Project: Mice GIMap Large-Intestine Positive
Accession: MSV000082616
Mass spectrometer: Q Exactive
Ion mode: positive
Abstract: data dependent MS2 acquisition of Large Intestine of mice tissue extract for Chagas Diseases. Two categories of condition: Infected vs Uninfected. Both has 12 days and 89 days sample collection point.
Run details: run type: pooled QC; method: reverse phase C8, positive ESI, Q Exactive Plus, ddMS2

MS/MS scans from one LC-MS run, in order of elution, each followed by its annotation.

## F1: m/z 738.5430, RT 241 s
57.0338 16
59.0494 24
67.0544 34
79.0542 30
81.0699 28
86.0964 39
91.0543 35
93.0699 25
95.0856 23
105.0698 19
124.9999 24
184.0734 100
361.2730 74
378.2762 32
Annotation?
Level 3: PC O-34:5 | C42H76NO7P | [M+H]+.
Peak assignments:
m/z 57.0338 C3H5O+
m/z 59.0494 C3H7O+
m/z 67.0544 C5H7+
m/z 79.0542 C6H7+
m/z 81.0699 C6H9+
m/z 86.0964 C5H12N+
m/z 91.0543 C7H7+
m/z 93.0699 C7H9+
m/z 95.0856 C7H11+
m/z 105.0698 C8H9+
m/z 124.9999 C2H6O4P+
m/z 184.0734 C5H15NO4P+
m/z 361.2730 C23H37O3+
m/z 378.2762 C19H41NO4P+

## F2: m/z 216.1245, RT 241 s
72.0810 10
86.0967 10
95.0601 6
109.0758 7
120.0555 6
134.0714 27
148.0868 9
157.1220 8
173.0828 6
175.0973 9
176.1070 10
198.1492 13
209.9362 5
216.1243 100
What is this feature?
The ion is C11H14N5+. Confidence 0.96.
Peak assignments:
m/z 72.0810 C4H10N+
m/z 95.0601 C5H7N2+
m/z 109.0758 C6H9N2+
m/z 120.0555 C6H6N3+ (loss of C5H8N2)
m/z 134.0714 C7H8N3+ (loss of C4H6N2)
m/z 148.0868 C8H10N3+ (loss of C3H4N2)
m/z 173.0828 C9H9N4+ (loss of C2H5N)
m/z 175.0973 C9H11N4+ (loss of C2H3N)
m/z 216.1243 C11H14N5+ (precursor)

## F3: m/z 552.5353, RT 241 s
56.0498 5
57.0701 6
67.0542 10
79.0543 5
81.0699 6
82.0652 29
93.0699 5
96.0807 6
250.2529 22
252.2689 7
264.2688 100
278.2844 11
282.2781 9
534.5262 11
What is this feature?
ceramide; Cer 18:1;O2/17:0; C35H69NO3; [M+H]+.
Peak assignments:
m/z 56.0498 C3H6N+
m/z 57.0701 C4H9+
m/z 67.0542 C5H7+
m/z 79.0543 C6H7+
m/z 81.0699 C6H9+
m/z 82.0652 C5H8N+
m/z 93.0699 C7H9+
m/z 96.0807 C6H10N+
m/z 250.2529 C17H32N+
m/z 252.2689 C17H34N+
m/z 264.2688 C18H34N+
m/z 278.2844 C19H36N+
m/z 534.5262 C35H68NO2+ (loss of H2O)

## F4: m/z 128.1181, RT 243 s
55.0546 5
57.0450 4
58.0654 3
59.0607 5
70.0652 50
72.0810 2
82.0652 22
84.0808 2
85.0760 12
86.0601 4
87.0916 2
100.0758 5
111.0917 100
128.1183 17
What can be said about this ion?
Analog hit: 2-(Piperazin-1-yl)ethanamine | NCCN1CCNCC1 | [M+H]+ | delta -2.0157 | -H2. Ion C6H14N3+, neutral C6H13N3. The link is tentative.
Peak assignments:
m/z 58.0654 C3H8N+ (loss of C3H6N2)
m/z 70.0652 C4H8N+ (loss of C2H6N2)
m/z 72.0810 C4H10N+ (loss of C2H4N2)
m/z 82.0652 C5H8N+ (loss of CH6N2)
m/z 84.0808 C5H10N+ (loss of CH4N2)
m/z 85.0760 C4H9N2+ (loss of C2H5N)
m/z 87.0916 C4H11N2+ (loss of C2H3N)
m/z 111.0917 C6H11N2+ (loss of NH3)
m/z 128.1183 C6H14N3+ (precursor)

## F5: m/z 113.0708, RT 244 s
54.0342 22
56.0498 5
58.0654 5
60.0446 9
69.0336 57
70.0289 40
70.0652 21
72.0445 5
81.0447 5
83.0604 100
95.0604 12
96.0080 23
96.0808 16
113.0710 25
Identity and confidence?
Ion C5H9N2O+, likely [M+H]+ of C5H8N2O; structure open. Confidence 0.73.
Possible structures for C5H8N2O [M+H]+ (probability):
2H-pyrimidin-1-ylmethanol, OCN1C=CC=NC1: 0.13
none of these: 0.87
Peak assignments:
m/z 54.0342 C3H4N+ (loss of C2H5NO)
m/z 56.0498 C3H6N+ (loss of C2H3NO)
m/z 58.0654 C3H8N+ (loss of C2HNO)
m/z 60.0446 C2H6NO+ (loss of C3H3N)
m/z 69.0336 C4H5O+ (loss of CH4N2)
m/z 70.0289 C3H4NO+ (loss of C2H5N)
m/z 70.0652 C4H8N+ (loss of HNCO)
m/z 72.0445 C3H6NO+ (loss of C2H3N)
m/z 81.0447 C4H5N2+ (loss of CH4O)
m/z 83.0604 C4H7N2+ (loss of CH2O)
m/z 95.0604 C5H7N2+ (loss of H2O)
m/z 113.0710 C5H9N2O+ (precursor)
